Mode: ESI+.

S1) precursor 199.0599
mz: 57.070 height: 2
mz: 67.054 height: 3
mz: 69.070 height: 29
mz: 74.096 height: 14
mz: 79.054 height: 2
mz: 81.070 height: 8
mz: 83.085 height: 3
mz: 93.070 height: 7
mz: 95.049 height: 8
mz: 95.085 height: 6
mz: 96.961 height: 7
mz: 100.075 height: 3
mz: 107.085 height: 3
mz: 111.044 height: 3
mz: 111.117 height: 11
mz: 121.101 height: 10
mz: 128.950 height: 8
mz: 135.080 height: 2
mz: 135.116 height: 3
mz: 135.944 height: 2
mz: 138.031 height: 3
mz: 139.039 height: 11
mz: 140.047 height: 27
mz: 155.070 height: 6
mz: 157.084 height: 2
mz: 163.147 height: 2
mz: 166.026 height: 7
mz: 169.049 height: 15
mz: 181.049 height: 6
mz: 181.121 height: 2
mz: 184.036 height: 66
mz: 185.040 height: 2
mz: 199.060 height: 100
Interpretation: Likely formula C9H10O5 ([M+H]+, ion C9H11O5+). RT = 9.5 min.
Ranked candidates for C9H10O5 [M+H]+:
0.20 3-Hydroxy-4,5-dimethoxybenzoic acid, COc1cc(C(=O)O)cc(O)c1OC
0.13 Syringic acid, COc1cc(C(=O)O)cc(OC)c1O
0.67 something else
Peak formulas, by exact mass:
199.060: C9H11O5+ precursor
184.036: C8H8O5+•
181.049: C9H9O4+
169.049: C8H9O4+
166.026: C8H6O4+•
155.070: C8H11O3+
140.047: C7H8O3+•
139.039: C7H7O3+
111.044: C6H7O2+
95.049: C6H7O+
93.070: C7H9+
83.085: C6H11+
81.070: C6H9+
69.070: C5H9+
67.054: C5H7+

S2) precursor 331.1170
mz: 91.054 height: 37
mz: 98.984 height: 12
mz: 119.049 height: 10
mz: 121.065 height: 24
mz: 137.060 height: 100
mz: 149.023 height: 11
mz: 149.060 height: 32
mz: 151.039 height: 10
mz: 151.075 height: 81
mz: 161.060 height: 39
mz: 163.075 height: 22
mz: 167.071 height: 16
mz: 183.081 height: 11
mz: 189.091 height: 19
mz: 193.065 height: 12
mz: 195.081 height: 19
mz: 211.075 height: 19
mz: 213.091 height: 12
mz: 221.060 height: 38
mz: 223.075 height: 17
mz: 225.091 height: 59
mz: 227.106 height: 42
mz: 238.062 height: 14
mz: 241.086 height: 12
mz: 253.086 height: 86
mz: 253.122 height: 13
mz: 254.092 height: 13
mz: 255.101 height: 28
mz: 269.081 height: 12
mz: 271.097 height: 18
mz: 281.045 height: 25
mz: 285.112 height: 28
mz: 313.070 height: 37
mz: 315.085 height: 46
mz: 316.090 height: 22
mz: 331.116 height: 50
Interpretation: Likely formula C18H18O6 ([M+H]+, ion C18H19O6+). RT = 9.7 min.
Ranked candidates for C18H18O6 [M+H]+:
0.11 3,4-bis(4-hydroxy-3-methoxyphenyl)oxolan-2-one, COc1cc(C2COC(=O)C2c2ccc(O)c(OC)c2)ccc1O
0.07 Ficusal, COc1cc(C2Oc3c(OC)cc(C=O)cc3C2CO)ccc1O
0.05 COc1cc(O)cc(C2Oc3c(OC)cc(C=O)cc3C2CO)c1
0.77 something else
Peak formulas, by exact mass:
331.116: C18H19O6+ precursor
315.085: C17H15O6+
285.112: C17H17O4+
271.097: C16H15O4+
269.081: C16H13O4+
255.101: C16H15O3+
253.122: C17H17O2+
253.086: C16H13O3+
241.086: C15H13O3+
238.062: C15H10O3+•
227.106: C15H15O2+
225.091: C15H13O2+
223.075: C15H11O2+
221.060: C15H9O2+
213.091: C14H13O2+
211.075: C14H11O2+
195.081: C14H11O+
193.065: C14H9O+
189.091: C12H13O2+
183.081: C13H11O+
167.071: C9H11O3+
163.075: C10H11O2+
161.060: C10H9O2+
151.075: C9H11O2+
151.039: C8H7O3+
149.060: C9H9O2+
149.023: C8H5O3+
137.060: C8H9O2+
121.065: C8H9O+
119.049: C8H7O+
91.054: C7H7+

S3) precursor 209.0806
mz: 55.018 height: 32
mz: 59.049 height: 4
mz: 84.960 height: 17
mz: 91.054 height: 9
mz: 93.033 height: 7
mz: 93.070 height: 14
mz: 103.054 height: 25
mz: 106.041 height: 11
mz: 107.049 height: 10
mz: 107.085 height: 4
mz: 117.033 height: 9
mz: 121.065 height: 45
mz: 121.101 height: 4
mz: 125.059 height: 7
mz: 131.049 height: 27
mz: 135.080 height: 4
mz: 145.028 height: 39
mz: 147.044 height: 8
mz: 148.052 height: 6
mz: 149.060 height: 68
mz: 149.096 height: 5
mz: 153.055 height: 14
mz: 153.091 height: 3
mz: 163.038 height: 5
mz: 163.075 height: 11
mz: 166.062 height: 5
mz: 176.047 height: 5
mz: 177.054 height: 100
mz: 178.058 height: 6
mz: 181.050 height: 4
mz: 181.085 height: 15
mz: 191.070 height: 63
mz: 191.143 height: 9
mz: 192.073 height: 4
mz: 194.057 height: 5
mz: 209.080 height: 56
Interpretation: Tentative: Sinapaldehyde (C11H12O4, [M+H]+), COc1cc(C=CC=O)cc(OC)c1O, or a close isomer. (Phenols). RT = 10.1 min.
Peak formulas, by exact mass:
209.080: C11H13O4+ precursor
191.070: C11H11O3+
177.054: C10H9O3+
153.055: C8H9O3+
149.060: C9H9O2+
147.044: C9H7O2+
145.028: C9H5O2+
131.049: C9H7O+
121.065: C8H9O+
117.033: C8H5O+
107.049: C7H7O+
103.054: C8H7+
93.070: C7H9+
91.054: C7H7+
55.018: C3H3O+

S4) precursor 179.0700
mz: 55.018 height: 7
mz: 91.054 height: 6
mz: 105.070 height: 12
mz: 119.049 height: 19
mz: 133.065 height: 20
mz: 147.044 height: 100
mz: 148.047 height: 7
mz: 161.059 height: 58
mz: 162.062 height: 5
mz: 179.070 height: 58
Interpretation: Putatively Coniferyl aldehyde (C10H10O3, [M+H]+): COc1cc(C=CC=O)ccc1O. RT = 10.1 min.
Peak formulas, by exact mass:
179.070: C10H11O3+ precursor
161.059: C10H9O2+
147.044: C9H7O2+ coumaroyl acylium
133.065: C9H9O+
119.049: C8H7O+
105.070: C8H9+
91.054: C7H7+ benzyl/tropylium
55.018: C3H3O+

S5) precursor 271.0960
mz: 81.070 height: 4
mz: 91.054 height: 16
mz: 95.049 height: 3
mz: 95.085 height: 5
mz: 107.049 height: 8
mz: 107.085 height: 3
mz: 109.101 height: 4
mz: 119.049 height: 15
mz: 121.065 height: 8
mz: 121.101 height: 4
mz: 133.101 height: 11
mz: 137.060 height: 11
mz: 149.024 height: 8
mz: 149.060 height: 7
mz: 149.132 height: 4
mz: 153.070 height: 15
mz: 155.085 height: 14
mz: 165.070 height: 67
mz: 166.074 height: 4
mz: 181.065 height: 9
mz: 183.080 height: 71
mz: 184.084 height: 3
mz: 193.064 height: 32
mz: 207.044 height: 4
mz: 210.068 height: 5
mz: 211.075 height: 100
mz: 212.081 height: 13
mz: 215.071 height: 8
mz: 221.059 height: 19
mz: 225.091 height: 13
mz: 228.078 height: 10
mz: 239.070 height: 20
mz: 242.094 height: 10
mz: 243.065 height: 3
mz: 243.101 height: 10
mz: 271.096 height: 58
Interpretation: Ion formula C16H15O4+; adduct and structure open. Likely class: Stilbenes. RT = 9.8 min.
Peak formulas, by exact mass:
271.096: C16H15O4+ precursor
243.101: C15H15O3+
242.094: C15H14O3+•
239.070: C15H11O3+
228.078: C14H12O3+•
225.091: C15H13O2+
221.059: C15H9O2+
215.071: C13H11O3+
211.075: C14H11O2+
193.064: C14H9O+
183.080: C13H11O+
181.065: C13H9O+
165.070: C13H9+
155.085: C12H11+
153.070: C12H9+
149.060: C9H9O2+
149.024: C8H5O3+
137.060: C8H9O2+
121.065: C8H9O+
119.049: C8H7O+
107.049: C7H7O+
91.054: C7H7+

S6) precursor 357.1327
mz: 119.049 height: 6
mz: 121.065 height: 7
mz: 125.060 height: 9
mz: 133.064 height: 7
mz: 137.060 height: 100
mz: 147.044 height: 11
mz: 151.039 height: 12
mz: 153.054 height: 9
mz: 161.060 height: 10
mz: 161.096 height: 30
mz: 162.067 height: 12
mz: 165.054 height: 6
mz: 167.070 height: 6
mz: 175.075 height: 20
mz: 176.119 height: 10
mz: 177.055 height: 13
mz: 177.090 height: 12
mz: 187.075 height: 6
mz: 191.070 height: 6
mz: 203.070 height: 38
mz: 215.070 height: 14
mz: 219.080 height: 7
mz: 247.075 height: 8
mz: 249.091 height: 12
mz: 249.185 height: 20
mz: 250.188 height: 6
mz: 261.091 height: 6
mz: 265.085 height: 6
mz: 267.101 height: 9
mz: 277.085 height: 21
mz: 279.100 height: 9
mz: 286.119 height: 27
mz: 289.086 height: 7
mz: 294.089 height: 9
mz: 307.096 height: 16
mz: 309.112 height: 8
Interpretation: Ion formula C20H21O6+; adduct and structure open. RT = 9.2 min.
Peak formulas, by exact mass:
309.112: C19H17O4+
307.096: C19H15O4+
289.086: C19H13O3+
286.119: C17H18O4+•
277.085: C18H13O3+
267.101: C17H15O3+
265.085: C17H13O3+
261.091: C18H13O2+
249.091: C17H13O2+
247.075: C17H11O2+
219.080: C16H11O+
215.070: C13H11O3+
203.070: C12H11O3+
191.070: C11H11O3+
187.075: C12H11O2+
177.090: C11H13O2+
177.055: C10H9O3+
175.075: C11H11O2+
167.070: C9H11O3+
165.054: C9H9O3+
162.067: C10H10O2+•
161.096: C11H13O+
161.060: C10H9O2+
153.054: C8H9O3+
151.039: C8H7O3+
147.044: C9H7O2+
137.060: C8H9O2+
133.064: C9H9O+
125.060: C7H9O2+
121.065: C8H9O+
119.049: C8H7O+

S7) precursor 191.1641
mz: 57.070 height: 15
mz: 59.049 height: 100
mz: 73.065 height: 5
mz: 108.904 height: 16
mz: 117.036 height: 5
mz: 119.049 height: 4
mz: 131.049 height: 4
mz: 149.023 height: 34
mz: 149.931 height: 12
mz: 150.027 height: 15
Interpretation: Likely formula C10H22O3 ([M+H]+, ion C10H23O3+). RT = 11.0 min.
Ranked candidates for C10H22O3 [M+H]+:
0.17 1-(1-butoxypropan-2-yloxy)propan-2-ol, CCCCOCC(C)OCC(C)O
0.03 3-(3-butoxypropoxy)propan-1-ol, CCCCOCCCOCCCO (in silico)
0.80 something else
Peak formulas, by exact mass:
73.065: C4H9O+
59.049: C3H7O+
57.070: C4H9+

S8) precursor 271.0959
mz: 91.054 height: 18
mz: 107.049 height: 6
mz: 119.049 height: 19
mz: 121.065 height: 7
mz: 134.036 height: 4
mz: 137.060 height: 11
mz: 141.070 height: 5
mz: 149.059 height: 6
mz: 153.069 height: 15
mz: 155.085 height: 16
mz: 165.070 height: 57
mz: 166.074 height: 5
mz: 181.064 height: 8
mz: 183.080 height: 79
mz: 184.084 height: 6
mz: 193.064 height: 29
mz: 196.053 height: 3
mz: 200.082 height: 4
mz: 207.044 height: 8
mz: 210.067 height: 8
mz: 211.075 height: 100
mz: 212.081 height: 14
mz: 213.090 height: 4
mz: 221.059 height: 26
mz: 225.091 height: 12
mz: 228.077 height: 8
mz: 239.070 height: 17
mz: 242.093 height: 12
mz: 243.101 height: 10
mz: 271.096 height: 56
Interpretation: Ion formula C16H15O4+; adduct and structure open. Likely class: Stilbenes. RT = 9.2 min.
Peak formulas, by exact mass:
271.096: C16H15O4+ precursor
243.101: C15H15O3+
242.093: C15H14O3+•
239.070: C15H11O3+
225.091: C15H13O2+
221.059: C15H9O2+
211.075: C14H11O2+
193.064: C14H9O+
183.080: C13H11O+
181.064: C13H9O+
165.070: C13H9+
155.085: C12H11+
153.069: C12H9+
149.059: C9H9O2+
141.070: C11H9+
137.060: C8H9O2+
121.065: C8H9O+
119.049: C8H7O+
107.049: C7H7O+
91.054: C7H7+

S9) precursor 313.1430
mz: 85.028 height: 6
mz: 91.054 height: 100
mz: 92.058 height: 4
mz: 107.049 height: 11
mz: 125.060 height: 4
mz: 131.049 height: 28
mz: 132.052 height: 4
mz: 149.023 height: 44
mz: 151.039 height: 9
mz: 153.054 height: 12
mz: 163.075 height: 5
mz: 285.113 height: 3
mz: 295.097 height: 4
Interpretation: Ion formula C19H21O4+; adduct and structure open. Likely class: Benzene and substituted derivatives. RT = 9.2 min.
Peak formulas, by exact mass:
163.075: C10H11O2+
153.054: C8H9O3+
151.039: C8H7O3+
149.023: C8H5O3+
131.049: C9H7O+
107.049: C7H7O+
91.054: C7H7+
85.028: C4H5O2+

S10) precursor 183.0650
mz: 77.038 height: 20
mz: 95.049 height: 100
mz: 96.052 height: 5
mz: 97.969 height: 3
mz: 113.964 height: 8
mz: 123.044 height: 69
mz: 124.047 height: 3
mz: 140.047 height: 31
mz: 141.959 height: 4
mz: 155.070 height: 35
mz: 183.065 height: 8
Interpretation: C9H10O4, seen as [M+H]+. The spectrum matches Syringaldehyde, COc1cc(C=O)cc(OC)c1O (MSI level 2). RT = 9.2 min.
Peak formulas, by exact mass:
183.065: C9H11O4+ precursor
155.070: C8H11O3+
140.047: C7H8O3+•
123.044: C7H7O2+
95.049: C6H7O+
77.038: C6H5+ phenyl

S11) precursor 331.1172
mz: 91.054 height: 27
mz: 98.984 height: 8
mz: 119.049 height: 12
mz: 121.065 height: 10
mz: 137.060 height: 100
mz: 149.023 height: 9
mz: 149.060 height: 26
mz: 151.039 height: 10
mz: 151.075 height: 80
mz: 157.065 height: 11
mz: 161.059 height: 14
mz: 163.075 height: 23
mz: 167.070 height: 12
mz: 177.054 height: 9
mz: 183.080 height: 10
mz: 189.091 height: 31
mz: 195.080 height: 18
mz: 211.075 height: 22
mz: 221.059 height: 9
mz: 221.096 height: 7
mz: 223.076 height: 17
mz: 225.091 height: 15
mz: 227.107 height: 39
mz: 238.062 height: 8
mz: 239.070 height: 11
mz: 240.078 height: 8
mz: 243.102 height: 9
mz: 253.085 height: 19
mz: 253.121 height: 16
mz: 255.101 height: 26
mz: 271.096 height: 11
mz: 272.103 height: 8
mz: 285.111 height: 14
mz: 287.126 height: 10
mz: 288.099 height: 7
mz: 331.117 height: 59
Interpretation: Tentative composition C18H19O6+. RT = 9.0 min.
Peak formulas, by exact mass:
331.117: C18H19O6+ precursor
285.111: C17H17O4+
271.096: C16H15O4+
255.101: C16H15O3+
253.121: C17H17O2+
253.085: C16H13O3+
243.102: C15H15O3+
239.070: C15H11O3+
227.107: C15H15O2+
225.091: C15H13O2+
223.076: C15H11O2+
221.096: C16H13O+
221.059: C15H9O2+
211.075: C14H11O2+
195.080: C14H11O+
189.091: C12H13O2+
183.080: C13H11O+
177.054: C10H9O3+
167.070: C9H11O3+
163.075: C10H11O2+
161.059: C10H9O2+
157.065: C11H9O+
151.075: C9H11O2+
151.039: C8H7O3+
149.060: C9H9O2+
149.023: C8H5O3+
137.060: C8H9O2+
121.065: C8H9O+
119.049: C8H7O+
91.054: C7H7+

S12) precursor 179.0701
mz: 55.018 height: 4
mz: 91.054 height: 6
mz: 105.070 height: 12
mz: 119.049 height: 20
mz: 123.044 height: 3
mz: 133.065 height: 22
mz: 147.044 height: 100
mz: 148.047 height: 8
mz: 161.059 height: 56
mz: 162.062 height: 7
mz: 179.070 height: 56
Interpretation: Putatively Coniferyl aldehyde (C10H10O3, [M+H]+): COc1cc(C=CC=O)ccc1O. Compound class: Phenols. RT = 9.4 min.
Peak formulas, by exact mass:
179.070: C10H11O3+ precursor
161.059: C10H9O2+
147.044: C9H7O2+ coumaroyl acylium
133.065: C9H9O+
123.044: C7H7O2+ (piece *c1ccc(O)c(OC)c1)
119.049: C8H7O+
105.070: C8H9+
91.054: C7H7+ benzyl/tropylium
55.018: C3H3O+

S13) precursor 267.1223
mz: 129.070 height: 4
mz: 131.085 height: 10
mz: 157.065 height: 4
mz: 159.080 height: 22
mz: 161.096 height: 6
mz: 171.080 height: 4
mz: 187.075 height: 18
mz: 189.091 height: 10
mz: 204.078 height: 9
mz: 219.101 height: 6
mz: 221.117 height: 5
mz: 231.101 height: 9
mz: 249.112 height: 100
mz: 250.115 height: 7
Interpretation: Likely formula C14H18O5 ([M+H]+, ion C14H19O5+). RT = 8.8 min.
Peak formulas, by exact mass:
249.112: C14H17O4+
231.101: C14H15O3+
221.117: C13H17O3+
219.101: C13H15O3+
189.091: C12H13O2+
187.075: C12H11O2+
161.096: C11H13O+
159.080: C11H11O+
157.065: C11H9O+
131.085: C10H11+
129.070: C10H9+

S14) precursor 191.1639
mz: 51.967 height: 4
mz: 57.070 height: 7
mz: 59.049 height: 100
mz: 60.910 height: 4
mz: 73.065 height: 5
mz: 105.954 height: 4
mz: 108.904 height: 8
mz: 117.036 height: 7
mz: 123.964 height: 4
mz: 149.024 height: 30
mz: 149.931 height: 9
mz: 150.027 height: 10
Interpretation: Likely formula C10H22O3 ([M+H]+, ion C10H23O3+). RT = 11.6 min.
Ranked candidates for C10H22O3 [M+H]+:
0.17 1-(1-butoxypropan-2-yloxy)propan-2-ol, CCCCOCC(C)OCC(C)O
0.03 3-(3-butoxypropoxy)propan-1-ol, CCCCOCCCOCCCO (in silico)
0.80 something else
Peak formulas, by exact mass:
73.065: C4H9O+
59.049: C3H7O+
57.070: C4H9+

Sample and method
Organisms in the study include: Bacteria, Fungi
Mass spectrometer: Q Exactive Plus
Preparation in this study: Wood shavings (20 mg) extracted in 50/50 methanol/water overnight; swabs extracted in ethanol; dried and reconstituted in 5% acetonitrile/water with 0.1% formic acid; reverse phase LC-MS/MS on Q Exactive Plus.
Material: wood shavings extract
Method: reverse phase LC-MS/MS, Q Exactive Plus
Project: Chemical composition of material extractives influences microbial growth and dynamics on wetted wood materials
Tags: metabolomics, built environment, wood
